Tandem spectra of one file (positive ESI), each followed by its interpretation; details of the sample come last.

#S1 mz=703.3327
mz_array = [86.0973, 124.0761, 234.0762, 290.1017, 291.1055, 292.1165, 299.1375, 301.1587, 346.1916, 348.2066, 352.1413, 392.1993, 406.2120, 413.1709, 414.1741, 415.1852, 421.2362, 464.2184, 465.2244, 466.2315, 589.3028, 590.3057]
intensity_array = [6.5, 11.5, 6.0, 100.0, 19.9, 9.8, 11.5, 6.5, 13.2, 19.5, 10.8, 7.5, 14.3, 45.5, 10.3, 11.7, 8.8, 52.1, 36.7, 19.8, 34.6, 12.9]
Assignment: Unassigned. tR 268 s.

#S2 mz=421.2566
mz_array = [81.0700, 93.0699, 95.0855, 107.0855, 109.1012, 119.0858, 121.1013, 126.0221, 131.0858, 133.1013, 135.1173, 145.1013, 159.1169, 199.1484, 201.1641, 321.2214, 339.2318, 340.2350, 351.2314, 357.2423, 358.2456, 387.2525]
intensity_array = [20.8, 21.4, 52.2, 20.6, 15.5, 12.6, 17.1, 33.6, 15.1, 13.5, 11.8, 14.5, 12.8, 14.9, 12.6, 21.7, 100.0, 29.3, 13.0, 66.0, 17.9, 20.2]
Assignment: Composition C24H37O6+; not identified further. Class: Steroids and steroid derivatives. tR 270 s.
Peak formulas, by exact mass: 357.2423: C23H33O3+ loss of CH2O2 + H2O; 339.2318: C23H31O2+ loss of CH6O4; 321.2214: C23H29O+; 201.1641: C15H21+; 199.1484: C15H19+; 159.1169: C12H15+; 145.1013: C11H13+; 135.1173: C10H15+; 133.1013: C10H13+; 131.0858: C10H11+; 121.1013: C9H13+; 119.0858: C9H11+; 109.1012: C8H13+; 107.0855: C8H11+; 95.0855: C7H11+; 93.0699: C7H9+; 81.0700: C6H9+

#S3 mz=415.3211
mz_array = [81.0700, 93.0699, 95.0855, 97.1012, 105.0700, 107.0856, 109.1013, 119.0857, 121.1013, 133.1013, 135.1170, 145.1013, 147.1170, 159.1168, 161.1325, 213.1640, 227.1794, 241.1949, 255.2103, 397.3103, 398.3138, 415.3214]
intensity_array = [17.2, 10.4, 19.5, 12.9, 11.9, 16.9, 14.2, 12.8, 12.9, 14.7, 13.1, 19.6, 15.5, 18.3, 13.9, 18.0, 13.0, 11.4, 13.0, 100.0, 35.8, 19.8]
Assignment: [M+H-2H2O]+, C27H46O5, CC(CCCC(C)C1CCC2C3C(O)CC4CC(O)CCC4(C)C3CC(O)C12C)C(=O)O, trihydroxycholestanoic acid [level 2]. (Lipids and lipid-like molecules > Steroids and steroid derivatives). tR 271 s.
Peak formulas, by exact mass: 415.3214: C27H43O3+ (precursor); 397.3103: C27H41O2+ loss of H2O; 255.2103: C19H27+; 241.1949: C18H25+; 227.1794: C17H23+; 213.1640: C16H21+; 161.1325: C12H17+; 159.1168: C12H15+; 147.1170: C11H15+; 145.1013: C11H13+; 135.1170: C10H15+; 133.1013: C10H13+; 121.1013: C9H13+; 119.0857: C9H11+; 109.1013: C8H13+; 107.0856: C8H11+; 105.0700: C8H9+; 95.0855: C7H11+

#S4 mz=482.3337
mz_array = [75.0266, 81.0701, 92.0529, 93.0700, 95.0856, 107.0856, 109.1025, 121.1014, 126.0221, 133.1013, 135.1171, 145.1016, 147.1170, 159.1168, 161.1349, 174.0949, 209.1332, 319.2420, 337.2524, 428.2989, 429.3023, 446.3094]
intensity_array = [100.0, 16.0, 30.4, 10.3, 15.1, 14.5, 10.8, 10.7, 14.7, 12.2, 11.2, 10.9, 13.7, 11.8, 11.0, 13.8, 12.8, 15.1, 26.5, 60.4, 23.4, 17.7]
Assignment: Likely formula C27H47NO4S ([M+H]+, ion C27H48NO4S+). Class: Steroids and steroid derivatives. tR 272 s.
Possible structures for C27H47NO4S [M+H]+ (probability): CSCCNC(=O)CCC(C)C1CCC2C3C(O)CC4CC(O)CCC4(C)C3CC(O)C12C (45%); CSCCNC(=O)CCC(C)C1CCC2C3C(O)C(O)C4CC(O)CCC4(C)C3CCC12C (14%); CSCCNC(=O)CCC(C)C1C(O)CC2C3C(O)CC4CC(O)CCC4(C)C3CCC21C (in silico) (3%); not listed (38%)
Peak formulas, by exact mass: 446.3094: C27H44NO2S+ loss of 2 H2O; 428.2989: C27H42NOS+ loss of 3 H2O; 337.2524: C24H33O+; 319.2420: C24H31+; 209.1332: C16H17+; 174.0949: C8H16NOS+; 161.1349: C9H21S+; 159.1168: C12H15+; 147.1170: C11H15+; 145.1016: C11H13+; 135.1171: C10H15+; 133.1013: C10H13+; 126.0221: C2H8NO3S+; 121.1014: C9H13+; 107.0856: C8H11+; 95.0856: C7H11+; 93.0700: C7H9+; 92.0529: C3H10NS+; 81.0701: C6H9+; 75.0266: C3H7S+

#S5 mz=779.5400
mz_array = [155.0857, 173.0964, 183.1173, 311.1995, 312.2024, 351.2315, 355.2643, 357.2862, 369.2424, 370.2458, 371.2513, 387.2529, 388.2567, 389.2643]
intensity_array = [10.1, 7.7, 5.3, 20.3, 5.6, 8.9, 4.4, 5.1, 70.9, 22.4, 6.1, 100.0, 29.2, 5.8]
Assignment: No confident match or formula. tR 274 s.

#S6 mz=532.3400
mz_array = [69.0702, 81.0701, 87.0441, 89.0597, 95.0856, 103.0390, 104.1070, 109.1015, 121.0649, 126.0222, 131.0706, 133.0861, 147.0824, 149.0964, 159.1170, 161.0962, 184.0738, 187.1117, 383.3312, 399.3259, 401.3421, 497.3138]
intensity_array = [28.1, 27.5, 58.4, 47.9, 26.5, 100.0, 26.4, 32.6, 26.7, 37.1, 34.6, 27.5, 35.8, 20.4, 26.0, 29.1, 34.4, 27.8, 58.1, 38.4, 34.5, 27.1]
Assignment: lysophosphatidylcholine; LPC 19:3; C27H50NO7P; [M+H]+. tR 275 s.
Peak formulas, by exact mass: 187.1117: C13H15O+; 184.0738: C5H15NO4P+; 161.0962: C11H13O+; 159.1170: C12H15+; 149.0964: C10H13O+; 131.0706: C6H11O3+; 121.0649: C8H9O+; 109.1015: C8H13+; 104.1070: C5H14NO+; 103.0390: C4H7O3+; 95.0856: C7H11+; 87.0441: C4H7O2+; 81.0701: C6H9+; 69.0702: C5H9+

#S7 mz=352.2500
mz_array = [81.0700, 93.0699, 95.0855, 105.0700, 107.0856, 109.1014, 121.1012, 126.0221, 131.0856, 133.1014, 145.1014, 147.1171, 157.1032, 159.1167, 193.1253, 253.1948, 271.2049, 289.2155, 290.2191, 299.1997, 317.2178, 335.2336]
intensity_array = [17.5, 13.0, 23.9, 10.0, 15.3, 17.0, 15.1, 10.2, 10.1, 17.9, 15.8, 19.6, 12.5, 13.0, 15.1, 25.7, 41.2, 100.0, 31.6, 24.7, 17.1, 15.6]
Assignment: Likely formula C20H30O4 ([M+NH4]+, ion C20H34NO4+). tR 276 s.
Peak formulas, by exact mass: 299.1997: C20H27O2+ loss of 2 H2O + NH3; 289.2155: C19H29O2+ loss of CH5NO2; 271.2049: C19H27O+ loss of CH7NO3; 253.1948: C19H25+ loss of CH9NO4; 159.1167: C12H15+; 147.1171: C11H15+; 145.1014: C11H13+; 133.1014: C10H13+; 131.0856: C10H11+; 121.1012: C9H13+; 109.1014: C8H13+; 107.0856: C8H11+; 105.0700: C8H9+; 95.0855: C7H11+; 93.0699: C7H9+; 81.0700: C6H9+

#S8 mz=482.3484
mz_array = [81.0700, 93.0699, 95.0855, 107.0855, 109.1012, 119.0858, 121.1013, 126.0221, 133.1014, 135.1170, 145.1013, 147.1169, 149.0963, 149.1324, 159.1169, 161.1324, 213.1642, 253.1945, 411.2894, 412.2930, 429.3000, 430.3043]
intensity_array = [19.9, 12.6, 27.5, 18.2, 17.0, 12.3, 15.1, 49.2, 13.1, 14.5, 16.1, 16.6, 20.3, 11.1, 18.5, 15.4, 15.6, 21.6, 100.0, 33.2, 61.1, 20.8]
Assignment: Likely formula C27H44O6 ([M+NH4]+, ion C27H48NO6+). Class: Steroids and steroid derivatives. tR 280 s.
Peak formulas, by exact mass: 429.3000: C27H41O4+ loss of 2 H2O + NH3; 411.2894: C27H39O3+ loss of H9NO3; 253.1945: C19H25+; 213.1642: C16H21+; 161.1324: C12H17+; 159.1169: C12H15+; 149.1324: C11H17+; 149.0963: C10H13O+; 147.1169: C11H15+; 145.1013: C11H13+; 135.1170: C10H15+; 133.1014: C10H13+; 121.1013: C9H13+; 119.0858: C9H11+; 109.1012: C8H13+; 107.0855: C8H11+; 95.0855: C7H11+; 93.0699: C7H9+; 81.0700: C6H9+

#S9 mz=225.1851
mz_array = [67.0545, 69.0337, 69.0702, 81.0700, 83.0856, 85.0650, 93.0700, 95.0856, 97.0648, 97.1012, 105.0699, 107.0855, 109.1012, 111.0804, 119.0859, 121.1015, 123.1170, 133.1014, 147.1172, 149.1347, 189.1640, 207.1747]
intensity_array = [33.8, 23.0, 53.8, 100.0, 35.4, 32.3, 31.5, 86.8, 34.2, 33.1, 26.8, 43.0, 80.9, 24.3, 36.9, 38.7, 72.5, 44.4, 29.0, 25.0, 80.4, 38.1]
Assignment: Level 3: related to the [M+H-H2O]+ ion of 12-Hydroxy lauric acid, O=C(O)CCCCCCCCCCCO, with +C2H2 (+26.0157 Da). That gives C14H25O2+. Likely change: C2H2 more (two carbons and a double bond). Treat the relationship as a lead only. tR 281 s.
Peak formulas, by exact mass: 207.1747: C14H23O+ loss of H2O; 189.1640: C14H21+ loss of 2 H2O; 147.1172: C11H15+ loss of C3H10O2; 123.1170: C9H15+; 121.1015: C9H13+; 119.0859: C9H11+; 111.0804: C7H11O+; 109.1012: C8H13+; 107.0855: C8H11+; 105.0699: C8H9+; 97.1012: C7H13+; 97.0648: C6H9O+; 95.0856: C7H11+; 93.0700: C7H9+; 85.0650: C5H9O+; 83.0856: C6H11+; 81.0700: C6H9+; 69.0702: C5H9+; 69.0337: C4H5O+; 67.0545: C5H7+

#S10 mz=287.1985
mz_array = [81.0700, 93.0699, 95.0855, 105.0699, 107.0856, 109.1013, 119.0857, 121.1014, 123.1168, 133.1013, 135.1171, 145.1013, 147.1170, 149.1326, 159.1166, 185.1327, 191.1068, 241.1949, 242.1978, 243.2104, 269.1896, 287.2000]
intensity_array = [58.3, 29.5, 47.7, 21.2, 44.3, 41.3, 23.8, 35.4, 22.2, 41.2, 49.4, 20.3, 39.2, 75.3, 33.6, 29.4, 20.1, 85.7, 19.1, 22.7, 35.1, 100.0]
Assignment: Composition C19H27O2+; not identified further. tR 281 s.
Peak formulas, by exact mass: 287.2000: C19H27O2+ (precursor); 269.1896: C19H25O+ loss of H2O; 243.2104: C18H27+ loss of CO2; 241.1949: C18H25+ loss of CH2O2; 191.1068: C12H15O2+ loss of C7H12; 185.1327: C14H17+; 159.1166: C12H15+; 149.1326: C11H17+; 147.1170: C11H15+; 145.1013: C11H13+; 135.1171: C10H15+; 133.1013: C10H13+; 123.1168: C9H15+; 121.1014: C9H13+; 119.0857: C9H11+; 109.1013: C8H13+; 107.0856: C8H11+; 105.0699: C8H9+; 95.0855: C7H11+; 93.0699: C7H9+; 81.0700: C6H9+

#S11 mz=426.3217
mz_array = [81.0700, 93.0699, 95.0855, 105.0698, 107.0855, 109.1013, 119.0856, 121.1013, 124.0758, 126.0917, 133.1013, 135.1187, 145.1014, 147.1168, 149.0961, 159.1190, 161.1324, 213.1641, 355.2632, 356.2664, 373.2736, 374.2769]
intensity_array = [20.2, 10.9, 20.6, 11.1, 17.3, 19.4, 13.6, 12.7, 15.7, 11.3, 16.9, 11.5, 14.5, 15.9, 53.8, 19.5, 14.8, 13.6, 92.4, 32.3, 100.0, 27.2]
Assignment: Composition C24H44NO5+; not identified further. Class: Steroids and steroid derivatives. tR 282 s.
Peak formulas, by exact mass: 373.2736: C24H37O3+ loss of 2 H2O + NH3; 355.2632: C24H35O2+ loss of H9NO3; 213.1641: C16H21+; 161.1324: C12H17+; 149.0961: C10H13O+; 147.1168: C11H15+; 145.1014: C11H13+; 133.1013: C10H13+; 121.1013: C9H13+; 119.0856: C9H11+; 109.1013: C8H13+; 107.0855: C8H11+; 105.0698: C8H9+; 95.0855: C7H11+; 93.0699: C7H9+; 81.0700: C6H9+

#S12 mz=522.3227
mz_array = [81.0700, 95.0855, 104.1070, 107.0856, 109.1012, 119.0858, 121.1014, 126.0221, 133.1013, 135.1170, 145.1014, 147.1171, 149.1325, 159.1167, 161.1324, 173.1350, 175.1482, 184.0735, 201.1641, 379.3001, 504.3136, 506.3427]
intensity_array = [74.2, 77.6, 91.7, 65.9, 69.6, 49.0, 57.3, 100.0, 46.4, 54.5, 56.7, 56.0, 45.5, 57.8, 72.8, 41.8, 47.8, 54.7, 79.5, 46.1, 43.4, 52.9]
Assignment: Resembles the [M+H-2H2O]+ spectrum of Taurochenodeoxycholic acid (CC(CCC(=O)NCCS(=O)(=O)O)C1CCC2C3C(O)CC4CC(O)CCC4(C)C3CCC12C, m/z 464.2829); the precursor differs by +C3H6O. Ion formula C29H48NO5S+. Treat the relationship as a lead only. tR 283 s.
Peak formulas, by exact mass: 379.3001: C27H39O+; 201.1641: C15H21+; 175.1482: C13H19+; 173.1350: C10H21S+; 161.1324: C12H17+; 159.1167: C12H15+; 149.1325: C11H17+; 147.1171: C11H15+; 145.1014: C11H13+; 135.1170: C10H15+; 133.1013: C10H13+; 126.0221: C2H8NO3S+; 121.1014: C9H13+; 119.0858: C9H11+; 109.1012: C8H13+; 107.0856: C8H11+; 95.0855: C7H11+; 81.0700: C6H9+

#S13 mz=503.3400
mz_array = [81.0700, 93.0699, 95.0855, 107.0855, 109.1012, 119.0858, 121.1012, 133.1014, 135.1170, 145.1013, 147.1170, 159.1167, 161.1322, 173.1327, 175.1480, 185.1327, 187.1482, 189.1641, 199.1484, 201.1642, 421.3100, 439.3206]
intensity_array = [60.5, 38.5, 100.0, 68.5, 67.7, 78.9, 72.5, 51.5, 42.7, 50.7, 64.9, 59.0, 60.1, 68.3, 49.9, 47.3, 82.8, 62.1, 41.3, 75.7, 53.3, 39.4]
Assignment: Likely formula C30H46O6 ([M+H]+, ion C30H47O6+). Class: Prenol lipids. tR 284 s.
Peak formulas, by exact mass: 439.3206: C29H43O3+ loss of CH2O2 + H2O; 421.3100: C29H41O2+ loss of CH6O4; 201.1642: C15H21+; 199.1484: C15H19+; 189.1641: C14H21+; 187.1482: C14H19+; 185.1327: C14H17+; 175.1480: C13H19+; 173.1327: C13H17+; 161.1322: C12H17+; 159.1167: C12H15+; 147.1170: C11H15+; 145.1013: C11H13+; 135.1170: C10H15+; 133.1014: C10H13+; 121.1012: C9H13+; 119.0858: C9H11+; 109.1012: C8H13+; 107.0855: C8H11+; 95.0855: C7H11+; 93.0699: C7H9+; 81.0700: C6H9+

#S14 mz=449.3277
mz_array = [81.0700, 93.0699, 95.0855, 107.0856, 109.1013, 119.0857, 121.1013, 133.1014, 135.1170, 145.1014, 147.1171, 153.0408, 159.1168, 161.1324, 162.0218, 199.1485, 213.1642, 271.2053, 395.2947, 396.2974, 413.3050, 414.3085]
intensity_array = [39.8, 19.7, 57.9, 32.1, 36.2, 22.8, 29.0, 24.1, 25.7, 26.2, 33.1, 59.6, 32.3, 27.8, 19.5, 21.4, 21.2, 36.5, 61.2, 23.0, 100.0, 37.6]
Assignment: Composition C27H45O5+; not identified further. Class: Steroids and steroid derivatives. tR 284 s.
Peak formulas, by exact mass: 413.3050: C27H41O3+ loss of 2 H2O; 395.2947: C27H39O2+ loss of 3 H2O; 271.2053: C19H27O+; 213.1642: C16H21+; 199.1485: C15H19+; 161.1324: C12H17+; 159.1168: C12H15+; 147.1171: C11H15+; 145.1014: C11H13+; 135.1170: C10H15+; 133.1014: C10H13+; 121.1013: C9H13+; 119.0857: C9H11+; 109.1013: C8H13+; 107.0856: C8H11+; 95.0855: C7H11+; 93.0699: C7H9+; 81.0700: C6H9+

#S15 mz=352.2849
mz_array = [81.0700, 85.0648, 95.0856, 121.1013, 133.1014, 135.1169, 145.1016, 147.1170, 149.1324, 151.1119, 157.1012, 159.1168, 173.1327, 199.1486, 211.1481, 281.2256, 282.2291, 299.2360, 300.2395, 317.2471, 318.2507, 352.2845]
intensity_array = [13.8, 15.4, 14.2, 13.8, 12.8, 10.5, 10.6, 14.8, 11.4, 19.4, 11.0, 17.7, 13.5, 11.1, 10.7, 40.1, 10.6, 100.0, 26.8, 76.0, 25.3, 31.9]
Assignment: Composition C21H38NO3+; not identified further. Class: Steroids and steroid derivatives. tR 284 s.
Peak formulas, by exact mass: 352.2845: C21H38NO3+ (precursor); 317.2471: C21H33O2+ loss of H2O + NH3; 299.2360: C21H31O+ loss of 2 H2O + NH3; 281.2256: C21H29+ loss of H9NO3; 173.1327: C13H17+; 159.1168: C12H15+; 157.1012: C12H13+; 151.1119: C10H15O+; 149.1324: C11H17+; 147.1170: C11H15+; 145.1016: C11H13+; 135.1169: C10H15+; 133.1014: C10H13+; 121.1013: C9H13+; 95.0856: C7H11+; 85.0648: C5H9O+; 81.0700: C6H9+

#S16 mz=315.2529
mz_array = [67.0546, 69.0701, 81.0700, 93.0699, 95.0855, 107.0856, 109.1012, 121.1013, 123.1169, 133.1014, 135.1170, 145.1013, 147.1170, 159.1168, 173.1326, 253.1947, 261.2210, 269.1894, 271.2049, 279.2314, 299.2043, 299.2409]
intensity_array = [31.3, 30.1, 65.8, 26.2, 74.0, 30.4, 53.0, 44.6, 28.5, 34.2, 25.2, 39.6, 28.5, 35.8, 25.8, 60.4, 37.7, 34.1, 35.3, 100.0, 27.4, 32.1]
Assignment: Likely formula C18H34O4 ([M+H]+, ion C18H35O4+). Class: Fatty Acyls. tR 285 s.
Peak formulas, by exact mass: 279.2314: C18H31O2+ loss of 2 H2O; 261.2210: C18H29O+ loss of 3 H2O; 173.1326: C13H17+; 159.1168: C12H15+; 147.1170: C11H15+; 145.1013: C11H13+; 135.1170: C10H15+; 133.1014: C10H13+; 123.1169: C9H15+; 121.1013: C9H13+; 109.1012: C8H13+; 107.0856: C8H11+; 95.0855: C7H11+; 93.0699: C7H9+; 81.0700: C6H9+; 69.0701: C5H9+; 67.0546: C5H7+

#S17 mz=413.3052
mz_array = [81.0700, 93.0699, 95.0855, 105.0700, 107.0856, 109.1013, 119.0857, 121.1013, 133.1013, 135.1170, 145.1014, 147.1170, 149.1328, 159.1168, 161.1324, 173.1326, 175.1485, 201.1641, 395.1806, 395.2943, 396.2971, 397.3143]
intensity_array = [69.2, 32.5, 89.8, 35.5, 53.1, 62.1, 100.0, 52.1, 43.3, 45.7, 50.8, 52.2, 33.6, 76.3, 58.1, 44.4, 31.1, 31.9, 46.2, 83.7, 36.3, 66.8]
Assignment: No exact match. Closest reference: Asiatic Acid, CC1CCC2(C(=O)O)CCC3(C)C(=CCC4C5(C)CC(O)C(O)C(C)(CO)C5CCC43C)C2C1C ([M+H-H2O]+ 471.3469), shifted by -58.0419 (-C3H6O). Ion formula C27H41O3+. The link is tentative. Co-elutes with S14, which gives this ion as a fragment: possibly formed in the source. tR 285 s.
Peak formulas, by exact mass: 395.2943: C27H39O2+ loss of H2O; 201.1641: C15H21+; 175.1485: C13H19+; 173.1326: C13H17+; 161.1324: C12H17+; 159.1168: C12H15+; 149.1328: C11H17+; 147.1170: C11H15+; 145.1014: C11H13+; 135.1170: C10H15+; 133.1013: C10H13+; 121.1013: C9H13+; 119.0857: C9H11+; 109.1013: C8H13+; 107.0856: C8H11+; 105.0700: C8H9+; 95.0855: C7H11+; 93.0699: C7H9+; 81.0700: C6H9+

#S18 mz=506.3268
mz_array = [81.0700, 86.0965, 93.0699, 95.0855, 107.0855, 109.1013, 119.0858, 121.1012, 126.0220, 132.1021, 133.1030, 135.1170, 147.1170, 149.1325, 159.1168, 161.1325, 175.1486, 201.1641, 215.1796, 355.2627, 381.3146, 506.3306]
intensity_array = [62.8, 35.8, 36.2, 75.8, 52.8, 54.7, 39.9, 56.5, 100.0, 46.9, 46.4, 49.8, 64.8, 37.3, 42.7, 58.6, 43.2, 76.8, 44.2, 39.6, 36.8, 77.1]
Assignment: Composition C29H48NO4S+; not identified further. Class: Steroids and steroid derivatives. tR 285 s.
Peak formulas, by exact mass: 506.3306: C29H48NO4S+ (precursor); 381.3146: C27H41O+; 355.2627: C24H35O2+; 215.1796: C16H23+; 201.1641: C15H21+; 175.1486: C13H19+; 161.1325: C12H17+; 159.1168: C12H15+; 149.1325: C11H17+; 147.1170: C11H15+; 135.1170: C10H15+; 132.1021: C6H14NO2+; 126.0220: C2H8NO3S+; 121.1012: C9H13+; 119.0858: C9H11+; 109.1013: C8H13+; 107.0855: C8H11+; 95.0855: C7H11+; 93.0699: C7H9+; 86.0965: C5H12N+; 81.0700: C6H9+

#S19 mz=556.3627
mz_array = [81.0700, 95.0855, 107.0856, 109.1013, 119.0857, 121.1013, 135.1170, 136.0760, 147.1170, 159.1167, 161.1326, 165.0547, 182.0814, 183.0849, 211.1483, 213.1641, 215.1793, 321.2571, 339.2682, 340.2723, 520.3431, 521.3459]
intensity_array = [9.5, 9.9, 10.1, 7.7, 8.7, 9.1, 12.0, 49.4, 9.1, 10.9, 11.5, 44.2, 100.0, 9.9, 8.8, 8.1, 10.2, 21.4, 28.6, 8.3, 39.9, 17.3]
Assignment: Putatively Tyr-DCA (C33H49NO6, [M+H]+): CC(CCC(=O)NC(Cc1ccc(O)cc1)C(=O)O)C1CCC2C3CCC4CC(O)CCC4(C)C3CC(O)C12C Alternative with the same formula: Tyr-CDCA (CC(CCC(=O)NC(Cc1ccc(O)cc1)C(=O)O)C1CCC2C3C(O)CC4CC(O)CCC4(C)C3CCC12C). tR 286 s.
Peak formulas, by exact mass: 520.3431: C33H46NO4+ loss of 2 H2O; 339.2682: C24H35O+; 321.2571: C24H33+; 215.1793: C16H23+; 213.1641: C16H21+; 211.1483: C16H19+; 182.0814: C9H12NO3+; 165.0547: C9H9O3+; 161.1326: C12H17+; 159.1167: C12H15+; 147.1170: C11H15+; 136.0760: C8H10NO+; 135.1170: C10H15+; 121.1013: C9H13+; 119.0857: C9H11+; 109.1013: C8H13+; 107.0856: C8H11+; 95.0855: C7H11+; 81.0700: C6H9+

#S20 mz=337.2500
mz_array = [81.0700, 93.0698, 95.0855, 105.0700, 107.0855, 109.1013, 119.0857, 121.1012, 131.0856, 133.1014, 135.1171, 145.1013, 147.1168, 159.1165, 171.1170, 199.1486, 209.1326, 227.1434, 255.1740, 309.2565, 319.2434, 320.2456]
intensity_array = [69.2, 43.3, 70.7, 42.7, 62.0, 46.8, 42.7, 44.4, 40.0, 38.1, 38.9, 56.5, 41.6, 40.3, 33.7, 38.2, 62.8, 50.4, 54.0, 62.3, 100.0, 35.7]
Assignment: Composition C24H33O+; not identified further. tR 290 s.
Peak formulas, by exact mass: 319.2434: C24H31+ loss of H2O; 309.2565: C23H33+ loss of CO; 255.1740: C18H23O+ loss of C6H10; 227.1434: C16H19O+; 209.1326: C16H17+; 199.1486: C15H19+; 171.1170: C13H15+; 159.1165: C12H15+; 147.1168: C11H15+; 145.1013: C11H13+; 135.1171: C10H15+; 133.1014: C10H13+; 131.0856: C10H11+; 121.1012: C9H13+; 119.0857: C9H11+; 109.1013: C8H13+; 107.0855: C8H11+; 105.0700: C8H9+; 95.0855: C7H11+; 93.0698: C7H9+; 81.0700: C6H9+

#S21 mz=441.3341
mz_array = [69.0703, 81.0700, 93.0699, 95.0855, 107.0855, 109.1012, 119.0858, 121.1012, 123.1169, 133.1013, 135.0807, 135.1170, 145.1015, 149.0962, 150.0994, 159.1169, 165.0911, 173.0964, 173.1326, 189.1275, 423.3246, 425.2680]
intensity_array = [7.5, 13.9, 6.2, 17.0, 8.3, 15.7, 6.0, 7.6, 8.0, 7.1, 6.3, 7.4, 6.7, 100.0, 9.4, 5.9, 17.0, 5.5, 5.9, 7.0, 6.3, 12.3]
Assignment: Composition C29H45O3+; not identified further. tR 290 s.
Possible structures (probability): 13'-hydroxy-alpha-tocotrienol, CC(=CCCC(C)=CCCC(C)=CCCC1(C)CCc2c(C)c(O)c(C)c(C)c2O1)CO as [M+H]+ (10%); CC(C)C1=C2C3CCC4C(C)(CCC5C(C)(C)C(O)CCC54C)C3CCC2(C=O)CC1=O as [M+H]+ (6%); CC(=CCCC(C)=CCCC(C)=CCCC(C)(O)CCc1c(C)c(O)c(C)c(C)c1O)CO as [M+H-H2O]+ (4%); CC1C(=O)CCC2C3(C)CCC4CC5CC(C)(C)CCC5(C)CC4(C)C3C(=O)CC12C=O as [M+H]+ (3%); not listed (77%)
Peak formulas, by exact mass: 423.3246: C29H43O2+ loss of H2O; 189.1275: C13H17O+; 173.1326: C13H17+; 173.0964: C12H13O+; 165.0911: C10H13O2+; 159.1169: C12H15+; 149.0962: C10H13O+; 145.1015: C11H13+; 135.1170: C10H15+; 135.0807: C9H11O+; 133.1013: C10H13+; 123.1169: C9H15+; 121.1012: C9H13+; 119.0858: C9H11+; 109.1012: C8H13+; 107.0855: C8H11+; 95.0855: C7H11+; 93.0699: C7H9+; 81.0700: C6H9+; 69.0703: C5H9+

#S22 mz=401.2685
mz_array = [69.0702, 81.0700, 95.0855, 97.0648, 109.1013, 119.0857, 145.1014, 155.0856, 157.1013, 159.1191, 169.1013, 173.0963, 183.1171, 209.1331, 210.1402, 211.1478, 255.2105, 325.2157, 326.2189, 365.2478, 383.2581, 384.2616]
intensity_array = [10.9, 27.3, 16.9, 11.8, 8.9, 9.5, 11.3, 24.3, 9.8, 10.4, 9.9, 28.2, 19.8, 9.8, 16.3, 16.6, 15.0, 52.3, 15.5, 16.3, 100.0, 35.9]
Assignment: Composition C25H37O4+; not identified further. tR 292 s.
Possible structures for C25H36O4 [M+H]+ (probability): Cyclocitrinol, CC(O)C=CC(C)(O)C1CCC2C3=CC(=O)C4CC(=CCC(O)C4)C3CCC21C (8%); Neocyclocitrinol C, CC(=CC(O)C(C)O)C1CCC2C3=CC(=O)C4CC(=CCC(O)C4)C3CCC12C (7%); Isocyclocitrinol B, CC=CC(O)C(C)(O)C1CCC2C3=CC(=O)C4CC(=CCC(O)C4)C3CCC21C (5%); not listed (80%)
Peak formulas, by exact mass: 383.2581: C25H35O3+ loss of H2O; 365.2478: C25H33O2+ loss of 2 H2O; 325.2157: C22H29O2+ loss of C3H8O2; 255.2105: C19H27+; 211.1478: C16H19+; 210.1402: C16H18+•; 209.1331: C16H17+; 183.1171: C14H15+; 173.0963: C12H13O+; 169.1013: C13H13+; 157.1013: C12H13+; 155.0856: C12H11+; 145.1014: C11H13+; 119.0857: C9H11+; 109.1013: C8H13+; 97.0648: C6H9O+; 95.0855: C7H11+; 81.0700: C6H9+; 69.0702: C5H9+

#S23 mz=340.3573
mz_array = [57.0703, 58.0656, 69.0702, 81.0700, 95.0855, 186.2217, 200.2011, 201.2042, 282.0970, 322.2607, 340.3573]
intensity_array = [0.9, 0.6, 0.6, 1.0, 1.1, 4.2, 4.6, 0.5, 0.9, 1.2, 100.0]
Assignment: Composition C22H46NO+; not identified further. tR 298 s.
Peak formulas, by exact mass: 340.3573: C22H46NO+ (precursor); 200.2011: C12H26NO+; 186.2217: C12H28N+; 95.0855: C7H11+; 81.0700: C6H9+; 69.0702: C5H9+; 58.0656: C3H8N+; 57.0703: C4H9+

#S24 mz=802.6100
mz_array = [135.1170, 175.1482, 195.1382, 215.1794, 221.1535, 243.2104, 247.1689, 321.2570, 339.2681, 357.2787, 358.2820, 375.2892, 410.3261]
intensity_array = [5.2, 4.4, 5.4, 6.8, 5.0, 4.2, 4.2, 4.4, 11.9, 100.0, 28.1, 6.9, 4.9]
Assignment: Unknown. tR 300 s.

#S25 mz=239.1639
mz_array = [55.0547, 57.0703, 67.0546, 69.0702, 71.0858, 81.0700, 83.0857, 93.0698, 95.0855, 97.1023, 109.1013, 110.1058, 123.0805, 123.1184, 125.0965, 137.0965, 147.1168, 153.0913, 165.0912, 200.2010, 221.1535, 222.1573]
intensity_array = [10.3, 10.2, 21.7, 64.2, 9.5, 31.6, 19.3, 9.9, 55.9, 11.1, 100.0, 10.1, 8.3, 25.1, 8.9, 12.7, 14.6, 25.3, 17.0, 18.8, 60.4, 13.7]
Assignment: Composition C14H23O3+; not identified further. tR 308 s.
Peak formulas, by exact mass: 221.1535: C14H21O2+ loss of H2O; 165.0912: C10H13O2+ loss of C4H10O; 153.0913: C9H13O2+ loss of C5H10O; 147.1168: C11H15+ loss of C3H8O3; 137.0965: C9H13O+; 125.0965: C8H13O+; 123.0805: C8H11O+; 109.1013: C8H13+; 97.1023: C7H13+; 95.0855: C7H11+; 93.0698: C7H9+; 83.0857: C6H11+; 81.0700: C6H9+; 71.0858: C5H11+; 69.0702: C5H9+; 67.0546: C5H7+; 57.0703: C4H9+; 55.0547: C4H7+

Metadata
Sample origin: Mus musculus
MS platform: Q Exactive
Treatment: air (control)
Method: RPLC positive mode Q Exactive
Material: feces
Time: age 14 weeks
Medium: high-fat diet
Genotype: Ldlr knockout
Health: healthy
Project: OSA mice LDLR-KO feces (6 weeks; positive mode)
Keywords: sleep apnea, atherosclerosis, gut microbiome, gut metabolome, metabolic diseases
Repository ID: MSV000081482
